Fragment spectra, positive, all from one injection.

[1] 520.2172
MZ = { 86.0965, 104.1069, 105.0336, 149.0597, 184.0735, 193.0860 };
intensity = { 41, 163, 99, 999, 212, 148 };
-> The ion is C26H34NO10+. Likely class: Benzene and substituted derivatives. Retention time: 6.0 min.
Peak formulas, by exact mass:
105.0336 C7H5O+
149.0597 C9H9O2+
184.0735 C9H12O4+•
193.0860 C11H13O3+

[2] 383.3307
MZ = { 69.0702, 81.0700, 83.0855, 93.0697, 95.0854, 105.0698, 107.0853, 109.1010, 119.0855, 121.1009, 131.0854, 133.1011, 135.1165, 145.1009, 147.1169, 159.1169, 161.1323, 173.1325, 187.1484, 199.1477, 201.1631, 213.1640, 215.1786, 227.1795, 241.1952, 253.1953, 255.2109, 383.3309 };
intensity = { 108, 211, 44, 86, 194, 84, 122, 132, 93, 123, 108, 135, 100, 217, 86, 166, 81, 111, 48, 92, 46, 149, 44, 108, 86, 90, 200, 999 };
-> The ion is C27H43O+. Likely class: Steroids and steroid derivatives. Retention time: 6.0 min.
Peak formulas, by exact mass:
69.0702 C5H9+
81.0700 C6H9+
83.0855 C6H11+
93.0697 C7H9+
95.0854 C7H11+
105.0698 C8H9+
107.0853 C8H11+
109.1010 C8H13+
119.0855 C9H11+
121.1009 C9H13+
131.0854 C10H11+
133.1011 C10H13+
135.1165 C10H15+
145.1009 C11H13+
147.1169 C11H15+
159.1169 C12H15+
161.1323 C12H17+
173.1325 C13H17+
187.1484 C14H19+
199.1477 C15H19+
201.1631 C15H21+
213.1640 C16H21+
215.1786 C16H23+
227.1795 C17H23+
241.1952 C18H25+
253.1953 C19H25+
255.2109 C19H27+
383.3309 C27H43O+ (precursor)

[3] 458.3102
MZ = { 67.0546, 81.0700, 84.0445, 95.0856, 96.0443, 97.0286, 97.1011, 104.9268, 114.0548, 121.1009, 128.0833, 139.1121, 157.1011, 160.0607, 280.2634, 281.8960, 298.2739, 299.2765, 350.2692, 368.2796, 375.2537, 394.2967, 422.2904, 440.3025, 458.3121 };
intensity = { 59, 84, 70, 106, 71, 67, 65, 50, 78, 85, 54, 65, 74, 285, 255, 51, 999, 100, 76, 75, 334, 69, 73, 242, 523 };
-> Ion formula probably C24H44NO7+. Retention time: 5.6 min.
Peak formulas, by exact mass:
67.0546 C5H7+
81.0700 C6H9+
84.0445 C4H6NO+
95.0856 C7H11+
96.0443 C5H6NO+
97.0286 C5H5O2+
97.1011 C7H13+
114.0548 C5H8NO2+
121.1009 C9H13+
139.1121 C9H15O+
157.1011 C12H13+
160.0607 C6H10NO4+
280.2634 C18H34NO+
298.2739 C18H36NO2+
350.2692 C21H36NO3+
368.2796 C21H38NO4+
375.2537 C23H35O4+
422.2904 C24H40NO5+
458.3121 C24H44NO7+ (precursor)

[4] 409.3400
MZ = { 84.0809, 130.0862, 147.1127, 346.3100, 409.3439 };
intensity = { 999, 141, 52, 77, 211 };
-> Ion C24H45N2O3+, likely [M+H]+ of C24H44N2O3; structure open. Likely class: Carboxylic acids and derivatives. Retention time: 5.9 min.
Peak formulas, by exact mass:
84.0809 C5H10N+
130.0862 C6H12NO2+
147.1127 C6H15N2O2+
346.3100 C23H40NO+
409.3439 C24H45N2O3+ (precursor)

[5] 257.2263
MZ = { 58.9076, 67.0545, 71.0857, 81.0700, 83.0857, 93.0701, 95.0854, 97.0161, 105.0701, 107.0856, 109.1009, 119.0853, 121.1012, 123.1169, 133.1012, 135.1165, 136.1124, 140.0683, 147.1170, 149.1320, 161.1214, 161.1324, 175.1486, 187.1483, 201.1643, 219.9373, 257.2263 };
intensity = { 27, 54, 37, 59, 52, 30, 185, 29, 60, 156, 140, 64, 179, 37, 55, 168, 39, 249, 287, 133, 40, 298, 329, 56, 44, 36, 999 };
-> The ion is C19H29+. Retention time: 5.7 min.
Peak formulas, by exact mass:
67.0545 C5H7+
71.0857 C5H11+
81.0700 C6H9+
83.0857 C6H11+
93.0701 C7H9+
95.0854 C7H11+
105.0701 C8H9+
107.0856 C8H11+
109.1009 C8H13+
119.0853 C9H11+
121.1012 C9H13+
123.1169 C9H15+
133.1012 C10H13+
135.1165 C10H15+
147.1170 C11H15+
149.1320 C11H17+
161.1324 C12H17+
175.1486 C13H19+
187.1483 C14H19+
201.1643 C15H21+
257.2263 C19H29+ (precursor)
Possible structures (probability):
Androstane-3,17-diol, CC12CCC3C(CCC4CC(O)CCC43C)C1CCC2O as [M+H-2H2O]+ (0.08)
CC12CCCC1C1CC=C3CC(O)CCC3(C)C1CC2 as [M+H-H2O]+ (0.08)
CC12CCCC=C1CCC1C2CCC2(C)C(O)CCC12 as [M+H-H2O]+ (0.08)
something else (0.76)

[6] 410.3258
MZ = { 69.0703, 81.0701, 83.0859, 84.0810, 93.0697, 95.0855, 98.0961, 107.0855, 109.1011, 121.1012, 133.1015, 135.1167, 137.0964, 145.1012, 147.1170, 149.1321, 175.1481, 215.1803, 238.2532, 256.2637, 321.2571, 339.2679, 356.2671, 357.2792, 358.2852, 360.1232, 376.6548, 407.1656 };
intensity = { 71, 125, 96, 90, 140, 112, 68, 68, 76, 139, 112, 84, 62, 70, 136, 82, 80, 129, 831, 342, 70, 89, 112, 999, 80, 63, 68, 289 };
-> The ion is C24H44NO4+. Likely class: Steroids and steroid derivatives. Retention time: 5.7 min.
Peak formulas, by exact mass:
69.0703 C5H9+
81.0701 C6H9+
83.0859 C6H11+
93.0697 C7H9+
95.0855 C7H11+
107.0855 C8H11+
109.1011 C8H13+
121.1012 C9H13+
133.1015 C10H13+
135.1167 C10H15+
137.0964 C9H13O+
145.1012 C11H13+
147.1170 C11H15+
149.1321 C11H17+
175.1481 C13H19+
215.1803 C16H23+
238.2532 C16H32N+
256.2637 C16H34NO+
321.2571 C24H33+
339.2679 C24H35O+
357.2792 C24H37O2+

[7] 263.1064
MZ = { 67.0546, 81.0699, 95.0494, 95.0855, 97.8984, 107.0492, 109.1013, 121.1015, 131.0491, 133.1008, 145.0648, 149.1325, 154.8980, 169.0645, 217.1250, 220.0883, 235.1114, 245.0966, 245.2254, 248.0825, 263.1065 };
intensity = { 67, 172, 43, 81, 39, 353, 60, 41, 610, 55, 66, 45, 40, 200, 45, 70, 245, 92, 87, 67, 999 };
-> The ion is C18H15O2+. Retention time: 5.7 min.
Peak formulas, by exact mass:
67.0546 C5H7+
81.0699 C6H9+
95.0494 C6H7O+
107.0492 C7H7O+
131.0491 C9H7O+
145.0648 C10H9O+
169.0645 C12H9O+
220.0883 C16H12O+•
235.1114 C17H15O+
245.0966 C18H13O+
248.0825 C17H12O2+•
263.1065 C18H15O2+ (precursor)

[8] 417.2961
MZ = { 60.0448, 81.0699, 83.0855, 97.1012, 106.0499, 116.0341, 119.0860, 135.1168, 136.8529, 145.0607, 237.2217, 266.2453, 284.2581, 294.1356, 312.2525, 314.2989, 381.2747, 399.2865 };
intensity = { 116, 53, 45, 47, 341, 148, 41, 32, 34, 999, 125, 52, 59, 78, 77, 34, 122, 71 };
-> Ion C21H41N2O6+, likely [M+H]+ of C21H40N2O6; structure open. Likely class: Carboxylic acids and derivatives. Retention time: 6.0 min.
Peak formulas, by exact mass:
60.0448 C2H6NO+
81.0699 C6H9+
83.0855 C6H11+
97.1012 C7H13+
106.0499 C3H8NO3+
116.0341 C4H6NO3+
119.0860 C9H11+
145.0607 C5H9N2O3+
237.2217 C16H29O+
284.2581 C17H34NO2+
312.2525 C18H34NO3+
381.2747 C21H37N2O4+
399.2865 C21H39N2O5+
Possible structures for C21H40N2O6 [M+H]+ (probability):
CCCCCCCCCCCCCC(O)CC(=O)NCC(=O)NC(CO)C(=O)O (in silico) (0.15)
CC(C)CCCCCCCCCCC(O)CC(=O)NCC(=O)NC(CO)C(=O)O (in silico) (0.06)
something else (0.79)

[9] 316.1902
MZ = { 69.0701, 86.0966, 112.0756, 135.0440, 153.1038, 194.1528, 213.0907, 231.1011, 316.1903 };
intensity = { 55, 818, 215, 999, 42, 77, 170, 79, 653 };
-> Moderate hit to piperettine, C(=Cc1ccc2c(c1)OCO2)CCCCC(=O)N1CCCCC1; C19H25NO3 as [M+H]+. The formula is firmer than the structure. Compound class: Organoheterocyclic compounds / Benzodioxoles. Retention time: 6.0 min.
Peak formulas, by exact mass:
86.0966 C5H12N+
112.0756 C6H10NO+
135.0440 C8H7O2+
213.0907 C14H13O2+
231.1011 C14H15O3+
316.1903 C19H26NO3+ (precursor)

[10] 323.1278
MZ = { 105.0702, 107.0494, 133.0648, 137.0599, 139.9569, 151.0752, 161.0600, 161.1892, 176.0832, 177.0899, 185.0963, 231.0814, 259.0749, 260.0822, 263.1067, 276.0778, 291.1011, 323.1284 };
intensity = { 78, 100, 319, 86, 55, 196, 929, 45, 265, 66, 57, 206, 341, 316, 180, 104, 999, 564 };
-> The ion is C20H19O4+. Retention time: 5.6 min.
Peak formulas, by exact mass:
105.0702 C8H9+
107.0494 C7H7O+
133.0648 C9H9O+
137.0599 C8H9O2+
151.0752 C9H11O2+
161.0600 C10H9O2+
176.0832 C11H12O2+•
185.0963 C13H13O+
231.0814 C17H11O+
259.0749 C18H11O2+
260.0822 C18H12O2+•
263.1067 C18H15O2+
276.0778 C18H12O3+•
291.1011 C19H15O3+
323.1284 C20H19O4+ (precursor)

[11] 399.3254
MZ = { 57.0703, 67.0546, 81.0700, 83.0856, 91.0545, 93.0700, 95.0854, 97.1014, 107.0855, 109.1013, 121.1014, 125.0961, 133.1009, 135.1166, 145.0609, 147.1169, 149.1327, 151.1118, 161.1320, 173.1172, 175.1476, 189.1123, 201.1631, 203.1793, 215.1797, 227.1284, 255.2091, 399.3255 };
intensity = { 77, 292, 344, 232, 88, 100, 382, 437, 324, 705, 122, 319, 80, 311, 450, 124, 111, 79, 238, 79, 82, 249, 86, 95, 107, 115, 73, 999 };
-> The ion is C27H43O2+. Likely class: Steroids and steroid derivatives. Retention time: 6.0 min.
Peak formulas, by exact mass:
57.0703 C4H9+
67.0546 C5H7+
81.0700 C6H9+
83.0856 C6H11+
91.0545 C7H7+
93.0700 C7H9+
95.0854 C7H11+
97.1014 C7H13+
107.0855 C8H11+
109.1013 C8H13+
121.1014 C9H13+
125.0961 C8H13O+
133.1009 C10H13+
135.1166 C10H15+
147.1169 C11H15+
149.1327 C11H17+
151.1118 C10H15O+
161.1320 C12H17+
175.1476 C13H19+
201.1631 C15H21+
203.1793 C15H23+
215.1797 C16H23+
399.3255 C27H43O2+ (precursor)

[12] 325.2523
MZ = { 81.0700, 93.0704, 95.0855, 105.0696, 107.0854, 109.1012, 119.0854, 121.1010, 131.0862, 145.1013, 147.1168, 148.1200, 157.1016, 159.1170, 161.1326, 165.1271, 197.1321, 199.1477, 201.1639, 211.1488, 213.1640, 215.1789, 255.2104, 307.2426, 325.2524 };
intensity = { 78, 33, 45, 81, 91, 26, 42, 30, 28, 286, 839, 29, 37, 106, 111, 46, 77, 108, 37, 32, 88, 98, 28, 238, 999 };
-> The ion is C23H33O+. Retention time: 5.5 min.
Peak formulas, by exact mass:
81.0700 C6H9+
95.0855 C7H11+
105.0696 C8H9+
107.0854 C8H11+
119.0854 C9H11+
145.1013 C11H13+
147.1168 C11H15+
157.1016 C12H13+
159.1170 C12H15+
161.1326 C12H17+
165.1271 C11H17O+
197.1321 C15H17+
199.1477 C15H19+
201.1639 C15H21+
213.1640 C16H21+
215.1789 C16H23+
307.2426 C23H31+
325.2524 C23H33O+ (precursor)

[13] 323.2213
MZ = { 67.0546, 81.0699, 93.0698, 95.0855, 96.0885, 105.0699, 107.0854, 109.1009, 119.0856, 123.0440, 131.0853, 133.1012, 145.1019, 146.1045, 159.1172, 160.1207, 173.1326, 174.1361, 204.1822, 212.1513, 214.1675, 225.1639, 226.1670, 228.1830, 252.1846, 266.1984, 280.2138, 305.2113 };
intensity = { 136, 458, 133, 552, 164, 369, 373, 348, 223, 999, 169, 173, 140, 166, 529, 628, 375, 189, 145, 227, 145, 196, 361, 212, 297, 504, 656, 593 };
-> The ion is C19H31O4+. Retention time: 5.7 min.
Peak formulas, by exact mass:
67.0546 C5H7+
81.0699 C6H9+
93.0698 C7H9+
95.0855 C7H11+
105.0699 C8H9+
107.0854 C8H11+
109.1009 C8H13+
119.0856 C9H11+
123.0440 C7H7O2+
131.0853 C10H11+
133.1012 C10H13+
145.1019 C11H13+
159.1172 C12H15+
173.1326 C13H17+
225.1639 C17H21+
305.2113 C19H29O3+

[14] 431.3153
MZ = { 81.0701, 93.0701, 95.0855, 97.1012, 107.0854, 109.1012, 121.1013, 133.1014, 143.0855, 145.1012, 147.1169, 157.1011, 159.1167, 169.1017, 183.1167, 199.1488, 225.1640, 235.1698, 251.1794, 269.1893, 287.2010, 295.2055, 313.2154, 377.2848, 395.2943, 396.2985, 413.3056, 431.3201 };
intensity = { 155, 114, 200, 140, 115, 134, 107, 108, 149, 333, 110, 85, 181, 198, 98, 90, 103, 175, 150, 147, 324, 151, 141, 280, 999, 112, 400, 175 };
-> The ion is C27H43O4+. Likely class: Steroids and steroid derivatives. Retention time: 5.5 min.
Peak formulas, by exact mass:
81.0701 C6H9+
93.0701 C7H9+
95.0855 C7H11+
97.1012 C7H13+
107.0854 C8H11+
109.1012 C8H13+
121.1013 C9H13+
133.1014 C10H13+
143.0855 C11H11+
145.1012 C11H13+
147.1169 C11H15+
157.1011 C12H13+
159.1167 C12H15+
169.1017 C13H13+
183.1167 C14H15+
199.1488 C15H19+
225.1640 C17H21+
235.1698 C15H23O2+
269.1893 C19H25O+
287.2010 C19H27O2+
313.2154 C21H29O2+
377.2848 C27H37O+
395.2943 C27H39O2+
413.3056 C27H41O3+
431.3201 C27H43O4+ (precursor)

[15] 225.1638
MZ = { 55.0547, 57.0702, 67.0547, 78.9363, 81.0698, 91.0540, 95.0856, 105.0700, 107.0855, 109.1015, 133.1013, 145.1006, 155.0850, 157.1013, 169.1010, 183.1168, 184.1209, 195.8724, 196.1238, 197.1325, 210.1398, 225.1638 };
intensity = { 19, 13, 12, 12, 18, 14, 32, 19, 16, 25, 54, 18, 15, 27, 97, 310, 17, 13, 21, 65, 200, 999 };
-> The ion is C17H21+. Retention time: 5.8 min.
Peak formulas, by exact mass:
55.0547 C4H7+
57.0702 C4H9+
81.0698 C6H9+
91.0540 C7H7+
95.0856 C7H11+
105.0700 C8H9+
107.0855 C8H11+
109.1015 C8H13+
133.1013 C10H13+
145.1006 C11H13+
155.0850 C12H11+
157.1013 C12H13+
169.1010 C13H13+
183.1168 C14H15+
197.1325 C15H17+
210.1398 C16H18+•
225.1638 C17H21+ (precursor)

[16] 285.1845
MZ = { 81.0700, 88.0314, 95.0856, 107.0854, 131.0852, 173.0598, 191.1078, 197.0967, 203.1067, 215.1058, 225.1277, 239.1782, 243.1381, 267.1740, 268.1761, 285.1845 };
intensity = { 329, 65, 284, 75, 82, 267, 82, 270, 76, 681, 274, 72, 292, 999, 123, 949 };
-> The ion is C19H25O2+. May be an in-source fragment. Retention time: 5.9 min.
Peak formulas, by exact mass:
81.0700 C6H9+
95.0856 C7H11+
107.0854 C8H11+
131.0852 C10H11+
173.0598 C11H9O2+
197.0967 C14H13O+
203.1067 C13H15O2+
215.1058 C14H15O2+
225.1277 C16H17O+
243.1381 C16H19O2+
267.1740 C19H23O+
285.1845 C19H25O2+ (precursor)

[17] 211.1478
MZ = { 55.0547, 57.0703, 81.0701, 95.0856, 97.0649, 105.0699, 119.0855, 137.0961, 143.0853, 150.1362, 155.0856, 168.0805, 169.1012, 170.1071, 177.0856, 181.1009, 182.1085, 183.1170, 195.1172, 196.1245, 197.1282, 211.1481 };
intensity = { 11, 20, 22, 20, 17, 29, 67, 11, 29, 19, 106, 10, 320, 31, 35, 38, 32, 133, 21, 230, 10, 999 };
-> The ion is C16H19+. Retention time: 5.7 min.
Peak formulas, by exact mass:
57.0703 C4H9+
81.0701 C6H9+
95.0856 C7H11+
105.0699 C8H9+
119.0855 C9H11+
143.0853 C11H11+
155.0856 C12H11+
169.1012 C13H13+
181.1009 C14H13+
182.1085 C14H14+•
183.1170 C14H15+
195.1172 C15H15+
196.1245 C15H16+•
211.1481 C16H19+ (precursor)

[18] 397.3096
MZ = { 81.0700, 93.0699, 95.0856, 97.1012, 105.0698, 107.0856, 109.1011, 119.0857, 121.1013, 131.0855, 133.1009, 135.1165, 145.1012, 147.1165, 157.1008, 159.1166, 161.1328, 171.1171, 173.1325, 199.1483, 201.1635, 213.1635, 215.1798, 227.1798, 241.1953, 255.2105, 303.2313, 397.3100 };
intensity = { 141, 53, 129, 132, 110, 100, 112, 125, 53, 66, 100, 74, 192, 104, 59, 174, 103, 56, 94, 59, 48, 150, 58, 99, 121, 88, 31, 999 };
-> The ion is C27H41O2+. Likely class: Steroids and steroid derivatives. Retention time: 5.8 min.
Peak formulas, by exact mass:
81.0700 C6H9+
93.0699 C7H9+
95.0856 C7H11+
97.1012 C7H13+
105.0698 C8H9+
107.0856 C8H11+
109.1011 C8H13+
119.0857 C9H11+
121.1013 C9H13+
131.0855 C10H11+
133.1009 C10H13+
135.1165 C10H15+
145.1012 C11H13+
147.1165 C11H15+
157.1008 C12H13+
159.1166 C12H15+
161.1328 C12H17+
171.1171 C13H15+
173.1325 C13H17+
199.1483 C15H19+
201.1635 C15H21+
213.1635 C16H21+
215.1798 C16H23+
227.1798 C17H23+
241.1953 C18H25+
255.2105 C19H27+
303.2313 C20H31O2+
397.3100 C27H41O2+ (precursor)

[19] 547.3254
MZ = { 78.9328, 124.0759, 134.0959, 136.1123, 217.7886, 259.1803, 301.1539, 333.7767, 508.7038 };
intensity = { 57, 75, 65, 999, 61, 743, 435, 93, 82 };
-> Ion C32H43N4O4+, likely [M+H]+ of C32H42N4O4; structure open. Likely class: Tetrapyrroles and derivatives. Retention time: 5.9 min.
Peak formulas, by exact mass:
124.0759 C7H10NO+
134.0959 C9H12N+
136.1123 C9H14N+
259.1803 C16H23N2O+
301.1539 C17H21N2O3+

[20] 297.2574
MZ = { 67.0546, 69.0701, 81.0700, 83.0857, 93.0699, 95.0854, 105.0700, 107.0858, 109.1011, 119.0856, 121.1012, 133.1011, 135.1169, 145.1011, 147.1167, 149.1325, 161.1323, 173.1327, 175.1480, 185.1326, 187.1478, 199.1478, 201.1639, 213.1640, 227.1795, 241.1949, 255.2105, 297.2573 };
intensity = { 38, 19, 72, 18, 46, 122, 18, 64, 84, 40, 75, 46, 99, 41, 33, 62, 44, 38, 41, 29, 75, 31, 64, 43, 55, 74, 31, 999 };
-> The ion is C22H33+. Retention time: 5.8 min.
Peak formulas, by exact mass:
67.0546 C5H7+
69.0701 C5H9+
81.0700 C6H9+
83.0857 C6H11+
93.0699 C7H9+
95.0854 C7H11+
105.0700 C8H9+
107.0858 C8H11+
109.1011 C8H13+
119.0856 C9H11+
121.1012 C9H13+
133.1011 C10H13+
135.1169 C10H15+
145.1011 C11H13+
147.1167 C11H15+
149.1325 C11H17+
161.1323 C12H17+
173.1327 C13H17+
175.1480 C13H19+
185.1326 C14H17+
187.1478 C14H19+
199.1478 C15H19+
201.1639 C15H21+
213.1640 C16H21+
227.1795 C17H23+
241.1949 C18H25+
255.2105 C19H27+
297.2573 C22H33+ (precursor)

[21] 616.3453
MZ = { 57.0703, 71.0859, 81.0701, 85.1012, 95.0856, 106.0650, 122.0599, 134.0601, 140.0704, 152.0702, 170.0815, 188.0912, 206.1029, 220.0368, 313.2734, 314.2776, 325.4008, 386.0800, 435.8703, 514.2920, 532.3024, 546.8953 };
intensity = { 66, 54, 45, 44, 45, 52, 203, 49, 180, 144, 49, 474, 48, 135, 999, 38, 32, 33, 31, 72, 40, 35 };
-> Ion C27H55NO12P+, likely [M+H]+ of C27H54NO12P; structure open. Likely class: Glycerophospholipids. Retention time: 6.0 min.
Peak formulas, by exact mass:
57.0703 C4H9+
71.0859 C5H11+
81.0701 C6H9+
85.1012 C6H13+
95.0856 C7H11+
106.0650 C7H8N+
122.0599 C7H8NO+
134.0601 C8H8NO+
140.0704 C7H10NO2+
152.0702 C8H10NO2+
170.0815 C8H12NO3+
188.0912 C8H14NO4+
206.1029 C8H16NO5+
220.0368 C7H11NO5P+
313.2734 C19H37O3+
514.2920 C26H45NO7P+
532.3024 C26H47NO8P+
Possible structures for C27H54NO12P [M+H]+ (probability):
CCCCCCCCCCCCCCCC(=O)OCC(O)COP(=O)(O)OCCNCC1(O)OCC(O)C(O)C1O (0.24)
CCCCCCCCCCCCCCCC(=O)OC(CO)COP(=O)(O)OCCNCC1(O)OCC(O)C(O)C1O (0.09)
something else (0.67)

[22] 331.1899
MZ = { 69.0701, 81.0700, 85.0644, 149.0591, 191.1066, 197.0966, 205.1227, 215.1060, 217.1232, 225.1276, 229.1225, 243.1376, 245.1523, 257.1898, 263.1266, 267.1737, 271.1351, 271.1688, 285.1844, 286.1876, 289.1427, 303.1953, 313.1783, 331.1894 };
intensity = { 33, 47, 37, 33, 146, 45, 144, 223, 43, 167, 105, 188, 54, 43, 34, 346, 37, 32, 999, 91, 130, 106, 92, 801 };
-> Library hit: carnosol; C20H26O4; [M+H]+; CC(C)c1cc2c(c(O)c1O)C13CCCC(C)(C)C1CC2OC3=O. Stereochemistry is not determined. Class: Lipids and lipid-like molecules > Prenol lipids. Retention time: 5.9 min.
Peak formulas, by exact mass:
191.1066 C12H15O2+
197.0966 C14H13O+
205.1227 C13H17O2+
215.1060 C14H15O2+
217.1232 C14H17O2+
225.1276 C16H17O+
229.1225 C15H17O2+
243.1376 C16H19O2+
257.1898 C18H25O+
267.1737 C19H23O+
271.1688 C18H23O2+
285.1844 C19H25O2+
289.1427 C17H21O4+
303.1953 C19H27O3+
331.1894 C20H27O4+ (precursor)

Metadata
Organism: Homo sapiens
Mass spectrometer: Q Exactive
Preparation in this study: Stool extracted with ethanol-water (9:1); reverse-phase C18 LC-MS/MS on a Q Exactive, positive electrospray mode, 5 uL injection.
Time: visit 1
Material: stool
Treatment: sleep restriction/sleep loss
Method: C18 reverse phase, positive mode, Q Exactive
Extract: ethanol-water (9:1)
Dataset: ONR Primary - Stool
Repository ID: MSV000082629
